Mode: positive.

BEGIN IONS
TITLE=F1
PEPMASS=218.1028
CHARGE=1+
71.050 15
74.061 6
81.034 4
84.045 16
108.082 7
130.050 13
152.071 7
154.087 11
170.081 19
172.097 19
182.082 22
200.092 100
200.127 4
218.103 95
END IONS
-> Ion C9H16NO5+, likely [M+H]+ of C9H15NO5; structure open. tR 7.2 min.

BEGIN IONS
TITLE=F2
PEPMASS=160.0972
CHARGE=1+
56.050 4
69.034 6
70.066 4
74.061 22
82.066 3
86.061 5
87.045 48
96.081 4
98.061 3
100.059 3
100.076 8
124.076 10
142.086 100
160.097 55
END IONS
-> The ion is C7H14NO3+. tR 7.7 min.

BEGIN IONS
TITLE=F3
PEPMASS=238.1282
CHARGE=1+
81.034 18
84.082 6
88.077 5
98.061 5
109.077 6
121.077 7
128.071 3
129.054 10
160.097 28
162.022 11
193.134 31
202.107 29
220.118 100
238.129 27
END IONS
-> Main product ions: 220.118 C9H18NO5+, 202.107 C9H16NO4+, 160.097 C7H14NO3+, 81.034 C5H5O+. Ion C9H20NO6+, likely [M+H]+ of C9H19NO6; structure open. Class: Organooxygen compounds. tR 7.6 min.

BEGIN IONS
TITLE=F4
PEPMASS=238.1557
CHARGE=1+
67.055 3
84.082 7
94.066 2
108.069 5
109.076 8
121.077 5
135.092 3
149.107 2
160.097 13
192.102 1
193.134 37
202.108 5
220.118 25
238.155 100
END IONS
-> The ion is C12H20N3O2+. Class: Carboxylic acids and derivatives. tR 7.4 min.

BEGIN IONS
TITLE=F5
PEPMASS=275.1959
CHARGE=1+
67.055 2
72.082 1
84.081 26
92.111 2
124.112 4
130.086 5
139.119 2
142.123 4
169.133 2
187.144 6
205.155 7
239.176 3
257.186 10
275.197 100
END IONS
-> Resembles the [M+H]+ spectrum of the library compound (CC(=O)NC(CCCCNC(C)CO)C(=O)O, m/z 247.1652); the precursor differs by +C2H4. So [M+H]+ of C13H26N2O4. Treat the relationship as a lead only. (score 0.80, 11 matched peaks). tR 7.7 min.

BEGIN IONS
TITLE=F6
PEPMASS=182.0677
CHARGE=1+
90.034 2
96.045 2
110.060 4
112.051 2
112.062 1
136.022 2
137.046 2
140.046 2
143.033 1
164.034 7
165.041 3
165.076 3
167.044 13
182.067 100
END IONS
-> Assigned ions: 165.041 C6H5N4O2+, 140.046 C5H6N3O2+, 137.046 C5H5N4O+, 112.051 C4H6N3O+. Ion C6H8N5O2+, likely [M+H]+ of C6H7N5O2; structure open. Class: Imidazopyrimidines. tR 7.4 min.
Possible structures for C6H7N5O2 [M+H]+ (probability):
- 2-imino-7-methyl-3H-purine-6,8-diol, Cn1c(=O)[nH]c2[nH]c(N)nc(=O)c21 (8%)
- 2-amino-8-methoxy-1,7-dihydropurin-6-one, COc1nc2nc(N)[nH]c(=O)c2[nH]1 (6%)
- 2-amino-6-methoxy-7,9-dihydropurin-8-one, COc1nc(N)nc2[nH]c(=O)[nH]c12 (3%)
- none of these (83%)

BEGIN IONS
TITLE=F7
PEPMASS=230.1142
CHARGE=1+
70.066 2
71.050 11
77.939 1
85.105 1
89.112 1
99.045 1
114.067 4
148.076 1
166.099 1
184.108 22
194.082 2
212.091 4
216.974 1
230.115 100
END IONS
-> Ion C9H16N3O4+, likely [M+H]+ of C9H15N3O4; structure open. Class: Carboxylic acids and derivatives. tR 7.6 min.

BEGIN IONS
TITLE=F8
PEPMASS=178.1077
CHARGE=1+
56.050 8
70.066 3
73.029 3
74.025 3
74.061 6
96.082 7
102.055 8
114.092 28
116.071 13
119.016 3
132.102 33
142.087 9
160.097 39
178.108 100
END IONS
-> Ion C7H16NO4+, likely [M+H]+ of C7H15NO4; structure open. Class: Carboxylic acids and derivatives. tR 7.6 min.
Possible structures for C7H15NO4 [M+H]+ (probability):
- CC(O)CNC(C(=O)O)C(C)O (7%)
- CC(CO)NC(C(=O)O)C(C)O (7%)
- none of these (86%)

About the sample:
Sample origin: Homo sapiens
Mass spectrometer: Thermo Q Exactive HF hybrid Orbitrap
Sample metadata: clinical group: not peanut allergic (tolerant); material: feces; allergic infant: Tolerant 8 yrs; chromatography: HILIC; SeQuant ZIC-pHILIC (150 x 2.1 mm,5um)
Data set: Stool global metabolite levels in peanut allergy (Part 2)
